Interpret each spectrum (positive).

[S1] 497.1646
peaks = {86.095: 5, 151.040: (100, "C8H7O3+"), 152.044: 5, 169.050: (40, "C8H9O4+"), 185.081: (37, "C9H13O4+"), 253.069: (8, "C12H13O6+"), 260.053: 5, 275.088: 13, 276.095: 9, 295.085: 17, 298.092: 5, 313.090: (40, "C14H17O8+ (loss of C9H12O4)"), 314.101: 8, 478.277: 5}
Result: C23H29O12+; most likely C23H28O12 as [M+H]+. No structure assigned. Class: Tannins. Retention 200 s.
Ranked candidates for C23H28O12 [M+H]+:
- COc1cc(C(=O)OCC2OC(Oc3cc(OC)c(OC)c(OC)c3)C(O)C(O)C2O)ccc1O: 0.44
- none of these: 0.56

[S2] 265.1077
peaks = {123.079: (4, "C8H11O+ (loss of C6H6O4)"), 173.060: (40, "C11H9O2+ (loss of C3H8O3)"), 189.084: 4, 190.064: 20, 205.085: (100, "C12H13O3+ (loss of C2H4O2)"), 206.094: 8, 209.119: 7, 217.085: (12, "C13H13O3+ (loss of CH4O2)"), 223.100: 13, 229.147: 5, 235.096: (13, "C13H15O4+ (loss of CH2O)"), 236.098: 4, 249.107: 5, 265.110: 16}
Result: Ion formula C14H17O5+; adduct and structure open. Retention 185 s.

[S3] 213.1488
peaks = {91.055: (21, "C7H7+ (loss of C5H14O3)"), 93.069: (21, "C7H9+ (loss of C5H12O3)"), 95.091: 13, 107.048: (13, "C7H7O+ (loss of C5H14O2)"), 109.097: 30, 111.078: 20, 135.117: (17, "C10H15+ (loss of C2H6O3)"), 149.132: (35, "C11H17+ (loss of CH2O2 + H2O)"), 159.117: (30, "C12H15+ (loss of 3 H2O)"), 160.121: 13, 177.128: (67, "C12H17O+ (loss of 2 H2O)"), 195.106: 16, 195.138: (100, "C12H19O2+ (loss of H2O)"), 213.146: (78, "precursor")}
Result: Ion formula C12H21O3+; adduct and structure open. Retention 250 s.

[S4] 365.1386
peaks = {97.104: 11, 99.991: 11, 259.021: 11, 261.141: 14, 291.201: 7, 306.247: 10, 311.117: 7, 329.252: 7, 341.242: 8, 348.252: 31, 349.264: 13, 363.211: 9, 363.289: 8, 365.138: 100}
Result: Unknown. Retention 303 s.

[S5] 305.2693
peaks = {83.085: (5, "C6H11+"), 85.100: (12, "C6H13+"), 89.059: 38, 90.064: 5, 133.085: 30, 151.097: (100, "C6H15O4+ (loss of C11H22)"), 152.097: 10, 155.177: 8, 199.129: 5, 199.205: (5, "C13H27O+ (loss of C4H10O3)"), 243.231: (5, "C15H31O2+ (loss of C2H6O2)"), 245.122: 5}
Result: C17H37O4+; most likely C17H36O4 as [M+H]+. No structure assigned. Class: Organooxygen compounds. Retention 338 s.
Ranked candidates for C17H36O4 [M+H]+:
- 2-[2-(2-undecoxyethoxy)ethoxy]ethanol, CCCCCCCCCCCOCCOCCOCCO: 0.59
- none of these: 0.41

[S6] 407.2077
peaks = {327.250: (100, "C17H36NaO4+ (loss of SO3)"), 328.255: 22, 407.206: (14, "precursor")}
Result: C17H36NaO7S+; most likely C17H36O7S as [M+Na]+. No structure assigned. Class: Organic sulfuric acids and derivatives. Retention 333 s.
Ranked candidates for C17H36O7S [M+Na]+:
- 2-[2-(2-undecoxyethoxy)ethoxy]ethyl hydrogen sulfate, CCCCCCCCCCCOCCOCCOCCOS(=O)(=O)O: 0.46
- none of these: 0.54

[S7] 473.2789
peaks = {133.087: (12, "C6H13O3+"), 177.112: (4, "C8H17O4+"), 239.148: 10, 393.321: (100, "C21H45O6+ (loss of SO3)"), 394.324: 19}
Result: C21H45O9S+; most likely C21H44O9S as [M+H]+. No structure assigned. Class: Organic sulfuric acids and derivatives. Retention 345 s.
Ranked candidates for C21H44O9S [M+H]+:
- CCCCCCCCCCCOCCOCCOCCOCCOCCOS(=O)(=O)O (in silico): 0.20
- none of these: 0.80

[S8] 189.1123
peaks = {93.011: 10, 139.076: (19, "C8H11O2+ (loss of CH6O2)"), 171.100: (17, "C9H15O3+ (loss of H2O)"), 189.112: (100, "precursor")}
Result: C9H17O4+; most likely C9H16O4 as [M+H]+. No structure assigned. Retention 207 s.
Ranked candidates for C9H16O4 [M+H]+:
- Suberic acid monomethyl ester, COC(=O)CCCCCCC(=O)O: 0.37
- 6-methoxy-3,4-dimethyl-6-oxohexanoic acid, COC(=O)CC(C)C(C)CC(=O)O: 0.09
- none of these: 0.54

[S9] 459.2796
peaks = {89.060: (11, "C4H9O2+ (*CCOCCO)"), 133.086: (41, "C6H13O3+ (*CCOCCOCCO)"), 134.089: 3, 175.100: 3, 177.112: (36, "C8H17O4+ (*CCOCCOCCOCCO)"), 221.138: (10, "C10H21O5+ (*CCOCCOCCOCCOCCO)"), 239.150: (3, "C10H23O6+ (*OCCOCCOCCOCCOCCO)"), 265.161: 4, 283.172: 5, 309.190: (3, "C14H29O7+ (*CCOCCOCCOCCOCCOCCOCCO)"), 327.201: (5, "C14H31O8+ (*OCCOCCOCCOCCOCCOCCOCCO)"), 371.227: (6, "C16H35O9+ (*OCCOCCOCCOCCOCCOCCOCCOCCO)"), 415.251: (8, "C18H39O10+ (loss of C2H4O)"), 459.278: (100, "precursor")}
Result: [M+H]+, C20H42O11, OCCOCCOCCOCCOCCOCCOCCOCCOCCOCCO, decaethylene glycol [level 2]. Compound class: Organooxygen compounds. Retention 161 s.

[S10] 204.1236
peaks = {86.093: 6, 158.117: (100, "C8H16NO2+ (loss of CH2O2)"), 186.113: (19, "C9H16NO3+ (loss of H2O)"), 204.123: (32, "precursor")}
Result: Ion formula C9H18NO4+; adduct and structure open. Class: Carboxylic acids and derivatives. Retention 157 s.

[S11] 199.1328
peaks = {85.102: (25, "C6H13+ (loss of C5H6O3)"), 99.046: 9, 107.086: (49, "C8H11+ (loss of C3H8O3)"), 125.096: (100, "C8H13O+ (loss of C3H6O2)"), 139.114: 41, 153.015: 20, 153.092: 16, 158.965: 14, 171.135: 17, 181.071: 21, 181.091: 20}
Result: Ion formula C11H19O3+; adduct and structure open. Retention 260 s.

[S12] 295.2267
peaks = {95.085: (12, "C7H11+"), 97.100: (23, "C7H13+ (loss of C11H18O3)"), 99.080: (21, "C6H11O+ (loss of C12H20O2)"), 121.098: 14, 139.150: 10, 151.114: 10, 153.092: (9, "C9H13O2+ (loss of C9H18O)"), 161.132: (12, "C12H17+ (loss of C6H14O3)"), 189.113: 23, 207.184: 10, 259.206: (12, "C18H27O+ (loss of 2 H2O)"), 277.217: (100, "C18H29O2+ (loss of H2O)"), 278.221: 32, 295.228: (95, "precursor")}
Result: Ion formula C18H31O3+; adduct and structure open. Retention 251 s.

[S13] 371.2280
peaks = {89.061: 10, 133.086: (45, "C6H13O3+"), 177.113: (17, "C8H17O4+ (loss of C8H18O5)"), 178.113: 5, 197.128: 4, 221.138: (11, "C10H21O5+ (loss of C6H14O4)"), 243.133: 4, 267.151: 4, 283.165: 4, 290.085: 4, 327.201: (4, "C14H31O8+ (loss of C2H4O)"), 369.135: 6, 369.189: 5, 371.227: (100, "precursor")}
Result: Ion formula C16H35O9+; adduct and structure open. Retention 146 s.

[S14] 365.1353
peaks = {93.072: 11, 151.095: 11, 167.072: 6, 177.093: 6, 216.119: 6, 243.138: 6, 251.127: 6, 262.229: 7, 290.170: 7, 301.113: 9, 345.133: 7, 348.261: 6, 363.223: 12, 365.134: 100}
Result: No confident match or formula. Retention 261 s.

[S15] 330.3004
peaks = {95.084: 9, 97.067: 10, 141.084: 8, 148.987: 75, 166.995: 12, 228.239: 9, 250.263: 7, 253.095: 6, 264.269: (34, "C18H34N+ (loss of CH6O3)"), 274.258: 6, 277.251: (6, "C19H33O+ (loss of 2 H2O + NH3)"), 294.279: (100, "C19H36NO+ (loss of 2 H2O)"), 312.250: 7, 312.289: (21, "C19H38NO2+ (loss of H2O)")}
Result: Ion formula C19H40NO3+; adduct and structure open. Retention 310 s.

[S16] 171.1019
peaks = {97.102: (61, "C7H13+ (loss of C2H2O3)"), 98.106: 7, 101.096: (11, "C6H13O+ (loss of C3H2O2)"), 125.097: (100, "C8H13O+ (loss of CH2O2)"), 126.100: 14, 148.025: 11, 155.106: 6, 171.103: 5}
Result: Ion formula C9H15O3+; adduct and structure open. Retention 187 s.

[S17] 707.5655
peaks = {240.233: (14, "C15H30NO+"), 262.215: 13, 307.274: (16, "C19H35N2O+"), 365.278: 100, 366.282: 21, 707.565: (65, "precursor")}
Result: Ion formula C38H76N4NaO6+; adduct and structure open. Class: Carboxylic acids and derivatives. Retention 278 s.

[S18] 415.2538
peaks = {89.059: (14, "C4H9O2+"), 131.073: 3, 133.086: (39, "C6H13O3+"), 177.113: (32, "C8H17O4+"), 221.139: (20, "C10H21O5+ (loss of C8H18O5)"), 222.138: 2, 239.150: (6, "C10H23O6+ (loss of C8H16O4)"), 283.178: 6, 309.191: (3, "C14H29O7+ (loss of C4H10O3)"), 327.202: (7, "C14H31O8+ (loss of C4H8O2)"), 353.211: 2, 371.225: (4, "C16H35O9+ (loss of C2H4O)"), 372.231: 3, 415.255: (100, "precursor")}
Result: Ion formula C18H39O10+; adduct and structure open. Class: Organooxygen compounds. Possibly formed in the source. Retention 155 s.

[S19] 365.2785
peaks = {107.047: (1, "C5H8NaO+"), 126.051: (6, "C4H9NNaO2+"), 157.121: 1, 221.114: (1, "C11H18NaO3+ (loss of C8H20N2)"), 240.235: 11, 241.236: 2, 253.167: 1, 262.213: (11, "C15H29NNaO+ (loss of C4H9NO2)"), 263.218: 1, 292.246: 1, 307.273: 14, 308.274: 2, 309.273: (1, "C18H38NaO2+ (loss of CN2O)"), 365.278: (100, "precursor")}
Result: [M+Na]+ of C19H38N2O3: Lauramidopropyl betaine, CCCCCCCCCCCC(=O)NCCC[N+](C)(C)CC(=O)[O-], or an isomer much like it. Class: Carboxylic acids and derivatives. Retention 279 s.
Ranked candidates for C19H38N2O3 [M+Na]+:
- Lauramidopropyl betaine, CCCCCCCCCCCC(=O)NCCC[N+](C)(C)CC(=O)[O-]: 0.92
- none of these: 0.08

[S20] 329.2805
peaks = {226.218: (100, "C14H28NO+ (loss of C4H9NO2)"), 227.220: 10, 329.285: 20}
Result: Ion formula C18H37N2O3+; adduct and structure open. Retention 260 s.
Ranked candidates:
- carboxymethyl-[2-(dodecanoylamino)ethyl]-dimethylazanium, CCCCCCCCCCCC(=O)NCC[N+](C)(C)CC(=O)[O-] as [M+H]+: 0.25
- carboxymethyl-dimethyl-[3-(undecanoylamino)propyl]azanium, CCCCCCCCCCC(=O)NCCC[N+](C)(C)CC(=O)O as [M]+: 0.08
- none of these: 0.67

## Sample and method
Organism: Homo sapiens
MS platform: maXis
Study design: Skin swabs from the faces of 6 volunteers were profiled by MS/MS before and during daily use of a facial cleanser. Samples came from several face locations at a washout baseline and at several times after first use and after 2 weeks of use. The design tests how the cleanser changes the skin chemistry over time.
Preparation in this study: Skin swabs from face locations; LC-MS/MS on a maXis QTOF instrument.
Run details: time: day 1, 4 hours after first use; material: facial skin swab; treatment: Colgate facial cleanser
Data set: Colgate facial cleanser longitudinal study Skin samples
